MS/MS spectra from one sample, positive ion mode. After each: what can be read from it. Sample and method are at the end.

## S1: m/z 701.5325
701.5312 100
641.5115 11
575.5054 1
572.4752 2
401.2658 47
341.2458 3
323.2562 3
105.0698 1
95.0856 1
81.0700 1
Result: Not annotated. tR 13.3 min.

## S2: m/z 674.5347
301.2522 100 C21H33O+
121.1011 27
113.0595 66 C6H9O2+
107.0490 22 C7H7O+
95.0853 36 C7H11+
95.0491 80 C6H7O+
93.0698 22 C7H9+
81.0700 40 C6H9+
81.0335 54 C5H5O+
79.0543 22 C6H7+
Result: Level 4: C41H68O6 | [M+NH4]+. tR 13.8 min.

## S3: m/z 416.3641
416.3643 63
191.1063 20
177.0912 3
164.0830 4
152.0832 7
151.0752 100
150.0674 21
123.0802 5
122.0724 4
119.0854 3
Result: Unassigned. tR 13.8 min.

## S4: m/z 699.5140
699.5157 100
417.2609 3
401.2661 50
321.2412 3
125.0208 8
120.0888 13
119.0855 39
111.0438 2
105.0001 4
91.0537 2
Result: Not annotated. tR 13.0 min.

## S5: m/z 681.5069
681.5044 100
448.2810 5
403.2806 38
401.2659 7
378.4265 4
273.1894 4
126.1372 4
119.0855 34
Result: Unassigned. tR 13.6 min.

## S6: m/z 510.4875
492.4777 6 C32H62NO2+
474.4681 3
264.2686 14 C18H34N+
236.2369 22 C16H30N+
226.2162 10 C14H28NO+
224.2374 3
208.2057 100 C14H26N+
196.2054 8 C13H26N+
95.0854 4
82.0651 14 C5H8N+
Result: Ion C32H64NO3+, likely [M+H]+ of C32H63NO3; structure open. Estimated probability 0.95. tR 13.7 min.

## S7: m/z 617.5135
617.5108 100 precursor
599.5013 16
135.1164 19
121.1010 19
109.1011 22 C8H13+
107.0852 22 C8H11+
95.0855 39 C7H11+
93.0695 17 C7H9+
81.0700 41 C6H9+
79.0543 14 C6H7+
Result: Level 3: related to DG 36:6, with +H4 (+4.0313 Da). Formula C39H68O5, [M+H]+. Treat the relationship as a lead only. tR 13.6 min.

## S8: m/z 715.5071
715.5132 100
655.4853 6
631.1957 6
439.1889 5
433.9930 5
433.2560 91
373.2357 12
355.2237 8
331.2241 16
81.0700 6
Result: No confident match or formula. tR 13.3 min.

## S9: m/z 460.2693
415.2113 5 C24H31O6+
408.4646 2
281.1379 4
135.0801 25 C9H11O+
133.0641 3
129.0550 3
119.0854 100 C9H11+
111.0436 4
107.0853 12 C8H11+
91.0542 4 C7H7+
Result: Precursor ion composition C26H38NO6+; no structure assigned. tR 12.9 min.

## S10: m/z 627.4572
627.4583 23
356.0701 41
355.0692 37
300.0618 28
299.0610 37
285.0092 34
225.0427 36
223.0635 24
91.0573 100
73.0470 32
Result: Unassigned. tR 13.6 min.

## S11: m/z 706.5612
303.2675 100 C21H35O+
121.1008 43
109.1010 38 C8H13+
107.0853 33 C8H11+
95.0854 80 C7H11+
93.0698 52 C7H9+
91.0539 32 C7H7+
81.0699 67 C6H9+
81.0335 79 C5H5O+
79.0543 43 C6H7+
Result: Formula C42H75NO7 ([M+H]+), rings plus double bonds: 6. No structure assigned. tR 13.3 min.

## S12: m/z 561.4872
561.4885 25 precursor
279.2318 33 C18H31O2+
123.1166 23
121.1011 16
109.1010 41 C8H13+
107.0853 17 C8H11+
95.0854 94 C7H11+
93.0698 22 C7H9+
83.0856 19 C6H11+
81.0699 100 C6H9+
Result: Composition C36H65O4+; not identified further. Estimated probability 1.00. tR 13.4 min.

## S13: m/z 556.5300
556.5291 13 precursor
538.5186 100 C34H68NO3+
520.5086 23 C34H66NO2+
270.2785 33 C17H36NO+
252.2679 21 C17H34N+
97.1012 8 C7H13+
95.0855 13 C7H11+
83.0856 12 C6H11+
81.0701 12 C6H9+
70.0652 8 C4H8N+
Result: Ion C34H70NO4+, likely [M+H]+ of C34H69NO4; structure open. Estimated probability 0.96. tR 13.6 min.

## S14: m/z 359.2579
359.2577 54 precursor
299.2356 24 C21H31O+
281.2261 100 C21H29+
243.2106 52 C18H27+
197.1321 36 C15H17+
185.1320 27 C14H17+
183.1166 45 C14H15+
171.1165 27 C13H15+
145.1013 32 C11H13+
85.0284 42 C4H5O2+
Result: Composition C23H35O3+; not identified further. Estimated probability 1.00. tR 13.3 min.

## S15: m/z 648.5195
291.2317 47 C19H31O2+
273.2210 91 C19H29O+
113.0595 100 C6H9O2+
109.1010 15 C8H13+
107.0490 34 C7H7O+
95.0854 25 C7H11+
95.0490 70 C6H7O+
81.0700 29 C6H9+
81.0336 72 C5H5O+
79.0544 17 C6H7+
Result: Best ion formula, uncertain: C39H70NO6+. Estimated probability 0.54. tR 13.7 min.

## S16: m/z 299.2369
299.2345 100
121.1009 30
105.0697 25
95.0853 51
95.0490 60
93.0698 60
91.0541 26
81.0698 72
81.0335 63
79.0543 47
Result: No annotation. tR 13.2 min.

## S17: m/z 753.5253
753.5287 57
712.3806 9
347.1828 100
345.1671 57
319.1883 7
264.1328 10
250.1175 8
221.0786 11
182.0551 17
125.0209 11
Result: Unassigned. tR 13.0 min.

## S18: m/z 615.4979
615.4968 100 precursor
597.4860 10 C39H65O4+
131.0857 8 C10H11+
119.0853 18 C9H11+
105.0696 10 C8H9+
95.0853 14 C7H11+
93.0697 19 C7H9+
91.0540 9 C7H7+
81.0700 19 C6H9+
79.0544 10 C6H7+
Result: Ion C39H67O5+, likely [M+H]+ of C39H66O5; structure open. Estimated probability 0.91. tR 13.0 min.

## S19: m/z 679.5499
301.2523 100 C21H33O+
121.1010 29
113.0595 85 C6H9O2+
95.0855 35 C7H11+
95.0490 97 C6H7O+
93.0698 27 C7H9+
87.0439 24 C4H7O2+
81.0700 37 C6H9+
81.0336 60 C5H5O+
79.0544 23 C6H7+
Result: Level 4: C41H74O7 | [M+H]+. tR 13.4 min.

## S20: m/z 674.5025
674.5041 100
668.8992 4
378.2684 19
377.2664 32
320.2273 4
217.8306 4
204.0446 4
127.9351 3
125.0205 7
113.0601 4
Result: Unassigned. tR 13.0 min.

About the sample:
Listed for the study as a whole: Homo sapiens, Solanum lycopersicum
Mass spectrometer: Q Exactive
Sample: method: C18-RTshift chromatography, positive mode, Q Exactive; material: mixture of extracts; extract: 70/30 methanol/water, SPE; group: mixture percent fecal 1_fecal 2_tomato_serum: 75_0_0_25
Dataset: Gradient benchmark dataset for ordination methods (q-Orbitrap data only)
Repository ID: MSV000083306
